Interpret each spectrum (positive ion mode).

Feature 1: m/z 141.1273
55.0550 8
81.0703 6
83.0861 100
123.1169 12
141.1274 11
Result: Composition C9H17O+; not identified further. (p = 1.00). Elutes at 0.0 min.
Ranked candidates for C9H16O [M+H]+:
0.07 Cyclohexylacetone, CC(=O)CC1CCCCC1
0.04 5,6-dimethylhept-5-en-2-one, CC(=O)CCC(C)=C(C)C
0.03 4,6-dimethylhept-5-en-2-one, CC(=O)CC(C)C=C(C)C
0.86 none of these
Assigned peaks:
55.0550 = C4H7+
81.0703 = C6H9+
83.0861 = C6H11+
123.1169 = C9H15+
141.1274 = C9H17O+ precursor

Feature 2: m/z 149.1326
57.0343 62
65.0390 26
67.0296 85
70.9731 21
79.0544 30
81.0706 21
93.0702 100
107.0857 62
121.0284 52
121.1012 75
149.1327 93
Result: Composition C11H17+; not identified further. (p = 0.94). Elutes at 0.1 min.
Ranked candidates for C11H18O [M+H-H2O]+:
0.17 2,4-Undecadienal, CCCCCCC=CC=CC=O
0.83 none of these
Assigned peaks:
65.0390 = C5H5+
79.0544 = C6H7+
81.0706 = C6H9+
93.0702 = C7H9+
107.0857 = C8H11+
121.1012 = C9H13+
149.1327 = C11H17+ precursor

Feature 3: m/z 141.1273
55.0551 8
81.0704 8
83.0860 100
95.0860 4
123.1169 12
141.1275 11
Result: Composition C9H17O+; not identified further. (p = 1.00). Elutes at 0.2 min.
Ranked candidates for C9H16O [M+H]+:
0.07 Cyclohexylacetone, CC(=O)CC1CCCCC1
0.04 5,6-dimethylhept-5-en-2-one, CC(=O)CCC(C)=C(C)C
0.03 4,6-dimethylhept-5-en-2-one, CC(=O)CC(C)C=C(C)C
0.86 none of these
Assigned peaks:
55.0551 = C4H7+
81.0704 = C6H9+
83.0860 = C6H11+
95.0860 = C7H11+
123.1169 = C9H15+
141.1275 = C9H17O+ precursor

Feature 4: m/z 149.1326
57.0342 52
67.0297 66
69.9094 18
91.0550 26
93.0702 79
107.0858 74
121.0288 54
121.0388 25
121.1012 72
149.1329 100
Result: Composition C11H17+; not identified further. (p = 0.94). Elutes at 0.2 min.
Ranked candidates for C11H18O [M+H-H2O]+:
0.17 2,4-Undecadienal, CCCCCCC=CC=CC=O
0.83 none of these
Assigned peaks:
91.0550 = C7H7+
93.0702 = C7H9+
107.0858 = C8H11+
121.1012 = C9H13+
149.1329 = C11H17+ precursor

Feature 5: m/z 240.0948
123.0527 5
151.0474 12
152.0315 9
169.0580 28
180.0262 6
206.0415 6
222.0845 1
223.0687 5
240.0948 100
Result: [M+Na]+ of C8H15N3O4: Alanyl-l-glutamine, CC(N)C(=O)NC(CCC(N)=O)C(=O)O, or an isomer much like it. (p = 0.97). Elutes at 0.3 min.
Ranked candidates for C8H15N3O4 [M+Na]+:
0.97 Alanyl-l-glutamine, CC(N)C(=O)NC(CCC(N)=O)C(=O)O
0.03 none of these
Assigned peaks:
123.0527 = C4H8N2NaO+
151.0474 = C5H8N2NaO2+
152.0315 = C5H7NNaO3+
169.0580 = C5H10N2NaO3+
180.0262 = C6H7NNaO4+
222.0845 = C8H13N3NaO3+
223.0687 = C8H12N2NaO4+
240.0948 = C8H15N3NaO4+ precursor

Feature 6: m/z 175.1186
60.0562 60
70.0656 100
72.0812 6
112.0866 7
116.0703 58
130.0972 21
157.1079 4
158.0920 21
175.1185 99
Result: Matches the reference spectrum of Arginine. Formula C6H14N4O2, ion [M+H]+, structure NC(N)=NCCCC(N)C(=O)O. Elutes at 0.3 min.
Assigned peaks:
70.0656 = C4H8N+
72.0812 = C4H10N+
112.0866 = C5H10N3+
116.0703 = C5H10NO2+ (*CCCC(N)C(=O)O)
130.0972 = C5H12N3O+
157.1079 = C6H13N4O+
158.0920 = C6H12N3O2+
175.1185 = C6H15N4O2+ precursor

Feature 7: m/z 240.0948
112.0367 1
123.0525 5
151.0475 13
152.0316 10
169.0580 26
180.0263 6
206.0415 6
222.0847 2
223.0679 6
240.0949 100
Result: [M+Na]+ of C8H15N3O4: Alanyl-l-glutamine, CC(N)C(=O)NC(CCC(N)=O)C(=O)O, or an isomer much like it. (p = 0.97). Elutes at 0.3 min.
Ranked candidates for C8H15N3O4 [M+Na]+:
0.97 Alanyl-l-glutamine, CC(N)C(=O)NC(CCC(N)=O)C(=O)O
0.03 none of these
Assigned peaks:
112.0367 = C3H7NNaO2+
123.0525 = C4H8N2NaO+
151.0475 = C5H8N2NaO2+
152.0316 = C5H7NNaO3+
169.0580 = C5H10N2NaO3+
180.0263 = C6H7NNaO4+
222.0847 = C8H13N3NaO3+
223.0679 = C8H12N2NaO4+
240.0949 = C8H15N3NaO4+ precursor

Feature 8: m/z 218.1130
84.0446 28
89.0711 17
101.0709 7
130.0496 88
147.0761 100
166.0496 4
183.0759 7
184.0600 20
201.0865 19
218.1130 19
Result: Neutral formula C8H15N3O4 ([M+H]+); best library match Alanyl-l-glutamine, SMILES CC(N)C(=O)NC(CCC(N)=O)C(=O)O. Elutes at 0.3 min.
Assigned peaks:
84.0446 = C4H6NO+
89.0711 = C3H9N2O+
101.0709 = C4H9N2O+
130.0496 = C5H8NO3+ (*C(CCC(N)=O)C(=O)O)
147.0761 = C5H11N2O3+
183.0759 = C8H11N2O3+
201.0865 = C8H13N2O4+
218.1130 = C8H16N3O4+ precursor

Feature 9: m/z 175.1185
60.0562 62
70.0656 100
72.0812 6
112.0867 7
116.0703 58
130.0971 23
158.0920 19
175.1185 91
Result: Putatively Arginine (C6H14N4O2, [M+H]+): NC(N)=NCCCC(N)C(=O)O. Elutes at 0.3 min.
Assigned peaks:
70.0656 = C4H8N+
72.0812 = C4H10N+
112.0867 = C5H10N3+
116.0703 = C5H10NO2+ (*CCCC(N)C(=O)O)
130.0971 = C5H12N3O+
158.0920 = C6H12N3O2+
175.1185 = C6H15N4O2+ precursor

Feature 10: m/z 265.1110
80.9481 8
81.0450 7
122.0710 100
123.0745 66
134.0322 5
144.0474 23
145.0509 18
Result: Composition C12H17N4OS+; not identified further. (p = 1.00). Elutes at 0.3 min.
Assigned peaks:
81.0450 = C4H5N2+
122.0710 = C6H8N3+
144.0474 = C6H10NOS+
145.0509 = C7H5N4+

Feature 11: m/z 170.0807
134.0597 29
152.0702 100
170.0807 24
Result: pyridoxine, Cc1ncc(CO)c(CO)c1O; C8H11NO3, [M+H]+. No standard was run. (p = 0.91). Elutes at 0.3 min.
Ranked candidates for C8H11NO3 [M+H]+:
0.91 pyridoxine, Cc1ncc(CO)c(CO)c1O
0.09 none of these
Assigned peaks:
134.0597 = C8H8NO+
152.0702 = C8H10NO2+
170.0807 = C8H12NO3+ precursor

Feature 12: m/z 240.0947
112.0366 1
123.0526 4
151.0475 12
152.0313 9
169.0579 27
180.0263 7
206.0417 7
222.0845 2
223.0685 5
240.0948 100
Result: [M+Na]+ of C8H15N3O4: Alanyl-l-glutamine, CC(N)C(=O)NC(CCC(N)=O)C(=O)O, or an isomer much like it. (p = 0.97). Elutes at 0.3 min.
Ranked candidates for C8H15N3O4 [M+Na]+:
0.97 Alanyl-l-glutamine, CC(N)C(=O)NC(CCC(N)=O)C(=O)O
0.03 none of these
Assigned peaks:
112.0366 = C3H7NNaO2+
123.0526 = C4H8N2NaO+
151.0475 = C5H8N2NaO2+
152.0313 = C5H7NNaO3+
169.0579 = C5H10N2NaO3+
180.0263 = C6H7NNaO4+
222.0845 = C8H13N3NaO3+
223.0685 = C8H12N2NaO4+
240.0948 = C8H15N3NaO4+ precursor

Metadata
Run details: method: positive mode LC-MS, Q Exactive; material: cancer cell extract; run type: medium control
Title: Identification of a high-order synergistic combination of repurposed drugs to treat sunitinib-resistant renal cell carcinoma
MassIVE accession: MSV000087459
